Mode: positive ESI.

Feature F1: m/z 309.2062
83.0858 20 C6H11+
85.0286 10 C4H5O2+
87.0443 11 C4H7O2+
95.0858 9 C7H11+
115.0392 100 C5H7O3+ (loss of C13H22O)
119.0857 14 C9H11+ (loss of C9H18O4)
123.0442 18 C7H7O2+ (loss of C11H22O2)
133.1013 34 C10H13+ (loss of C8H16O4)
137.0599 38 C8H9O2+ (loss of C10H20O2)
137.0962 9 C9H13O+ (loss of C9H16O3)
147.1170 18 C11H15+ (loss of C7H14O4)
151.1120 17 C10H15O+ (loss of C8H14O3)
153.0549 16 C8H9O3+ (loss of C10H20O)
161.0964 26 C11H13O+ (loss of C7H16O3)
165.0549 43 C9H9O3+ (loss of C9H20O)
175.1121 26 C12H15O+ (loss of C6H14O3)
179.1070 35 C11H15O2+ (loss of C7H14O2)
183.0657 10 C9H11O4+ (loss of C9H18)
193.1226 100 C12H17O2+ (loss of C6H12O2)
197.0812 16 C10H13O4+ (loss of C8H16)
219.1383 12 C14H19O2+ (loss of C4H10O2)
221.1174 65 C13H17O3+ (loss of C5H12O)
225.1488 12 C13H21O3+ (loss of C5H8O)
239.1279 13 C13H19O4+ (loss of C5H10)
249.1855 21 C16H25O2+ (loss of C2H4O2)
253.1437 32 C14H21O4+ (loss of C4H8)
277.1810 14 C17H25O3+ (loss of CH4O)
281.2117 53 C17H29O3+ (loss of CO)
Assignment: The ion is C18H29O4+. Retention time: 632 s.

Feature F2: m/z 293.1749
95.0858 1
101.0598 88 C5H9O2+ (loss of C12H16O2)
109.1015 1
129.0547 100 C6H9O3+ (loss of C11H16O)
191.1067 15 C12H15O2+ (loss of C5H10O2)
204.1147 2
219.1379 1
233.1539 76 C15H21O2+ (loss of C2H4O2)
233.1911 4
261.1489 88 C16H21O3+ (loss of CH4O)
293.1734 4 C17H25O4+ precursor
Assignment: The ion is C17H25O4+. Retention time: 632 s.

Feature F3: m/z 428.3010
81.0701 1
83.0858 2
95.0856 2
97.1013 1
107.0856 1
109.1013 1
115.0391 4
121.1013 2
129.0911 2
133.1013 3
135.1169 1
147.1169 2
149.0963 2
151.1119 2
161.0963 1
175.1119 3
193.1225 3
207.1381 3
207.1740 1
225.1487 4 C13H21O3+
231.1743 1
249.1851 4 C16H25O2+ (loss of C7H17NO4)
253.1434 1
263.2009 13 C17H27O2+ (loss of C6H15NO4)
281.2115 17 C17H29O3+ (loss of C6H13NO3)
309.2064 6 C18H29O4+ (loss of C5H13NO2)
311.2947 100 C20H39O2+ (loss of C3H3NO4)
365.2693 5 C22H37O4+ (loss of CH5NO2)
Assignment: Ion formula probably C23H42NO6+. Retention time: 629 s.

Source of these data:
Source given for the study: Ocean Environmental Samples
MS platform: Q Exactive
Study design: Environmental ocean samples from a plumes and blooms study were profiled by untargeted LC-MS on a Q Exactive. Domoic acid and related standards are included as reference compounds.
Sample metadata: method: Q Exactive LC-MS
Data set: 220420 PlumesBlooms EnvMetabOrbi
Accession: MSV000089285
